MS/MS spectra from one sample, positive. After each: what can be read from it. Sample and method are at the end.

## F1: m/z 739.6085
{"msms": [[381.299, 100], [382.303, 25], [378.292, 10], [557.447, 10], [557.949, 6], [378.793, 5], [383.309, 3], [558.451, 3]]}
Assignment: Composition C42H84NaO8+; not identified further. Confidence 0.97. Elutes at 623 s.

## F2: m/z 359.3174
{"msms": [[341.307, 100, "C21H41O3+ (loss of H2O)"], [267.269, 91, "C18H35O+ (loss of C3H8O3)"], [342.309, 22], [285.284, 12], [97.101, 11, "C7H13+"], [95.087, 10, "C7H11+"], [268.273, 9], [137.132, 9, "C10H17+"], [109.104, 7], [85.101, 7, "C6H13+"], [359.315, 7, "C21H43O4+ precursor"], [111.119, 7], [83.085, 7, "C6H11+"], [249.264, 6], [75.043, 6, "C3H7O2+"], [81.070, 6, "C6H9+"], [123.118, 5, "C9H15+"], [343.310, 4], [303.289, 4, "C18H39O3+ (loss of C3H4O)"], [99.118, 3], [183.209, 2], [165.163, 2]]}
Assignment: Composition C21H43O4+; not identified further. Confidence 1.00. Elutes at 623 s.

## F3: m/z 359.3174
{"msms": [[341.306, 100, "C21H41O3+ (loss of H2O)"], [267.270, 79, "C18H35O+ (loss of C3H8O3)"], [342.309, 22], [95.086, 12, "C7H11+"], [268.276, 11], [109.102, 11, "C8H13+"], [285.282, 9], [85.102, 9, "C6H13+"], [137.134, 8], [249.258, 7, "C18H33+"], [123.117, 6, "C9H15+"], [83.086, 5, "C6H11+"], [111.117, 5, "C8H15+"], [99.117, 5, "C7H15+"], [359.314, 4, "C21H43O4+ precursor"], [81.070, 4], [127.149, 3], [75.046, 3], [97.102, 3], [286.280, 3], [151.155, 3]]}
Assignment: Composition C21H43O4+; not identified further. Confidence 1.00. Elutes at 624 s.

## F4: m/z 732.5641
{"msms": [[570.512, 100, "C34H68NO5+"], [571.511, 45, "C38H67O3+"], [552.499, 37, "C34H66NO4+"], [262.252, 25, "C18H32N+"], [298.276, 18, "C18H36NO2+"], [280.269, 14], [553.502, 14], [272.264, 11], [534.494, 8], [263.259, 7], [250.251, 6, "C17H32N+"], [281.266, 5], [570.455, 5], [400.984, 5], [219.213, 4], [552.069, 4], [558.976, 4], [572.526, 4, "C34H70NO5+"], [108.083, 4], [730.520, 4], [95.090, 4], [554.515, 4]]}
Assignment: Likely formula C40H77NO10 ([M+H]+, ion C40H78NO10+). Likely class: Sphingolipids. Confidence 0.95. Elutes at 675 s.

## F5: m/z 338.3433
{"msms": [[338.344, 100, "C22H44NO+ precursor"], [321.317, 12, "C22H41O+ (loss of NH3)"], [97.101, 8, "C7H13+"], [83.085, 6, "C6H11+"], [128.108, 4, "C7H14NO+"], [111.117, 4, "C8H15+"], [114.092, 4, "C6H12NO+"], [303.308, 4], [95.088, 4], [142.123, 3, "C8H16NO+"], [149.132, 3, "C11H17+"], [107.086, 3, "C8H11+"], [135.118, 3, "C10H15+"], [81.069, 3, "C6H9+"], [100.076, 3, "C5H10NO+"], [139.114, 2], [322.321, 2], [123.116, 2, "C9H15+"], [86.060, 2, "C4H8NO+"], [226.213, 2], [121.101, 2, "C9H13+"], [268.265, 2, "C17H34NO+ (loss of C5H10)"]]}
Assignment: [M+H]+ of FA 22:1 amide, C22H43NO; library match, given at the level the spectrum supports. Elutes at 680 s.

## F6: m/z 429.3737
{"msms": [[429.372, 100, "C29H49O2+ precursor"], [165.091, 41, "C10H13O2+"], [166.096, 7], [163.114, 7], [177.095, 7], [205.124, 6, "C13H17O2+"], [261.190, 5], [175.112, 5, "C12H15O+"], [159.119, 4], [427.302, 4], [191.110, 4], [275.195, 4], [93.069, 4, "C7H9+"], [151.009, 3], [262.846, 3], [90.976, 3], [421.898, 3], [185.069, 3], [233.142, 3], [219.138, 3, "C14H19O2+"], [370.912, 3], [109.103, 3]]}
Assignment: Composition C29H49O2+; not identified further. Confidence 0.95. Elutes at 766 s.

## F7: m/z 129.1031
{"msms": [[129.102, 100, "C6H13N2O+ precursor"], [87.092, 15, "C4H11N2+ (loss of C2H2O)"], [112.076, 12, "C6H10NO+ (loss of NH3)"], [88.075, 11, "C4H10NO+ (loss of C2H3N)"], [116.972, 9], [118.950, 6]]}
Assignment: Composition C6H13N2O+; not identified further. Confidence 0.93. Elutes at 876 s.

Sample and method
Source: Citrus sinensis
Mass spectrometer: maXis 4G
Preparation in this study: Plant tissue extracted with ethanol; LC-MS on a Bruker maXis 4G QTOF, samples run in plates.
Strain: Hamlin
Genotype: rootstock: Swingle
Material: Leaf
Hlb disease rating: 3.5
Health: Sick
Project: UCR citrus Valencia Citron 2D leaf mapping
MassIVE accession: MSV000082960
